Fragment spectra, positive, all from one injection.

{"title": 1, "charge_state": "1+", "selected_ion_mz": 309.2273, "mzs": [59.0496, 117.0912, 166.0865, 57.0340, 126.0916, 60.0529, 251.0702, 184.0973], "intensities": [999, 185, 123, 67, 51, 40, 39, 38], "assignment": ["C3H7O+", "C6H13O2+", "", "C3H5O+", "", "", "", ""]}
C15H33O6+; most likely C15H32O6 as [M+H]+. No structure assigned. RT 3.1 min.
Possible structures for C15H32O6 [M+H]+ (probability): PPG (5), CC(O)COC(C)COC(C)COC(C)COC(C)CO: 30% | CC(O)COCC(C)OC(C)COCC(C)OC(C)CO: 5% | 2-[2,3-bis(1-hydroxypropan-2-yloxy)hexoxy]propan-1-ol, CCCC(OC(C)CO)C(COC(C)CO)OC(C)CO: 5% | CC(O)COC(C)COCC(C)OCC(C)OCC(C)O: 3% | something else: 57%

{"title": 2, "charge_state": "1+", "selected_ion_mz": 420.2497, "mzs": [420.2493, 168.1021, 295.1654, 72.0810, 249.1599, 277.1548, 194.1055, 321.1807, 108.0809, 126.0916, 150.0914, 83.0856, 303.1704, 55.0547, 374.2442, 120.0810, 180.1020, 296.1684], "intensities": [999, 638, 597, 531, 523, 437, 399, 235, 228, 181, 175, 137, 136, 119, 114, 104, 97, 92], "assignment": ["C22H34N3O5+ (precursor)", "C9H14NO2+", "C15H23N2O4+", "C4H10N+", "C14H21N2O2+", "C15H21N2O3+", "C10H14N2O2+•", "C17H25N2O4+ (C5H9NO lost)", "C7H10N+", "C7H12NO+", "C9H12NO+", "C6H11+", "C17H23N2O3+", "C4H7+", "C21H32N3O3+ (CH2O2 lost)", "C8H10N+", "C10H14NO2+", ""]}
The ion is C22H34N3O5+. RT 3.1 min.

{"title": 3, "charge_state": "1+", "selected_ion_mz": 278.2115, "mzs": [58.0656, 260.2009, 278.2115, 121.0650, 215.1431, 261.2044, 147.0807, 59.0689], "intensities": [999, 211, 182, 92, 63, 42, 40, 31], "assignment": ["C3H8N+", "C17H26NO+ (H2O lost)", "C17H28NO2+ (precursor)", "C8H9O+", "C15H19O+ (C2H9NO lost)", "", "C10H11O+", ""]}
Neutral formula C17H27NO2 ([M+H]+); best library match Venlafaxine, SMILES COc1ccc(C(CN(C)C)C2(O)CCCCC2)cc1. The isomer Zenidolol (Cc1ccc(OCC(O)C(C)NC(C)C)c2c1CCC2) fits about as well. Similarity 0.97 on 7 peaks. RT 3.0 min.

{"title": 4, "charge_state": "1+", "selected_ion_mz": 237.1850, "mzs": [95.0856, 109.1014, 237.1852, 81.0701, 123.1171, 121.1015, 123.0807, 107.0858, 86.0965, 125.0058, 126.1281, 89.0598, 179.1070, 139.1122, 146.0604, 147.0682, 137.0967, 97.1015], "intensities": [999, 525, 319, 289, 285, 281, 211, 158, 146, 137, 136, 131, 123, 121, 98, 89, 88, 86], "assignment": ["C7H11+", "C8H13+", "C15H25O2+ (precursor)", "C6H9+", "C9H15+", "C9H13+", "C8H11O+", "C8H11+", "", "", "", "", "C11H15O2+ (C4H10 lost)", "C9H15O+ (C6H10O lost)", "", "", "C9H13O+", "C7H13+"]}
Precursor ion composition C15H25O2+; no structure assigned. RT 3.2 min.

{"title": 5, "charge_state": "1+", "selected_ion_mz": 286.2014, "mzs": [85.0285, 286.2013, 60.0813, 227.1277, 70.0654, 97.1013, 86.0318, 55.0548, 121.0651], "intensities": [999, 482, 121, 116, 58, 55, 37, 33, 32], "assignment": ["C4H5O2+", "C15H28NO4+ (precursor)", "C3H10N+", "C12H19O4+ (C3H9N lost)", "C4H8N+", "C7H13+", "", "", ""]}
[M+H]+ of CAR 8:1, C15H27NO4 (rule-based lipid annotation). RT 3.1 min.

{"title": 6, "charge_state": "1+", "selected_ion_mz": 324.2390, "mzs": [59.0496, 115.0756, 117.0912, 168.1021, 124.0760, 97.0648, 108.0809, 180.1023, 57.0340, 164.0706, 69.0702, 169.1056, 156.1021, 156.0812, 175.1332, 116.0789, 86.0966, 126.0916], "intensities": [999, 625, 203, 137, 136, 131, 111, 109, 102, 73, 67, 61, 59, 50, 46, 44, 44, 42], "assignment": ["C3H7O+", "C6H11O2+", "C6H13O2+", "C9H14NO2+", "", "C6H9O+", "", "", "C3H5O+", "", "C5H9+", "", "C8H14NO2+", "", "C9H19O3+", "", "", ""]}
C15H34NO6+; most likely C15H30O6 as [M+NH4]+. No structure assigned. RT 3.2 min.

{"title": 7, "charge_state": "1+", "selected_ion_mz": 314.1598, "mzs": [126.0916, 83.0857, 55.0547, 236.1280, 296.1495, 314.1599, 278.1386, 127.0949, 250.1437, 196.1341, 298.1073, 91.8882, 164.0707, 213.1393, 107.0490, 101.0597, 214.1429], "intensities": [999, 274, 182, 169, 168, 154, 147, 92, 66, 63, 43, 42, 40, 38, 36, 33, 31], "assignment": ["C7H12NO+", "C6H11+", "C4H7+", "C13H18NO3+ (C2H6O3 lost)", "C15H22NO5+ (H2O lost)", "C15H24NO6+ (precursor)", "C15H20NO4+ (2 H2O lost)", "", "C14H20NO3+ (CH2O2 + H2O lost)", "C11H18NO2+", "", "", "", "", "", "", ""]}
The ion is C15H24NO6+. RT 3.1 min.

{"title": 8, "charge_state": "1+", "selected_ion_mz": 260.2009, "mzs": [58.0656, 209.1175, 121.0649, 201.1279, 163.1114, 147.0807, 113.0598, 181.1226, 227.1279, 125.0601, 218.1537, 99.0805, 127.0755, 215.1429, 173.0963, 260.2008, 133.0654, 189.0910], "intensities": [999, 222, 180, 163, 134, 114, 114, 113, 100, 97, 91, 76, 73, 73, 73, 71, 68, 62], "assignment": ["C3H8N+", "", "C8H9O+", "C14H17O+ (C3H9N lost)", "C11H15O+ (C6H11N lost)", "C10H11O+", "", "", "", "", "C14H20NO+ (C3H6 lost)", "C6H11O+", "", "C15H19O+ (C2H7N lost)", "C12H13O+ (C5H13N lost)", "C17H26NO+ (precursor)", "C9H9O+", ""]}
The ion is C17H26NO+. RT 3.0 min.
Possible structures (probability): Venlafaxine, COc1ccc(C(CN(C)C)C2(O)CCCCC2)cc1 as [M+H-H2O]+: 30% | Etazocine, CCC1C2Cc3ccc(O)cc3C1(CC)CCN2C as [M+H]+: 4% | something else: 66%
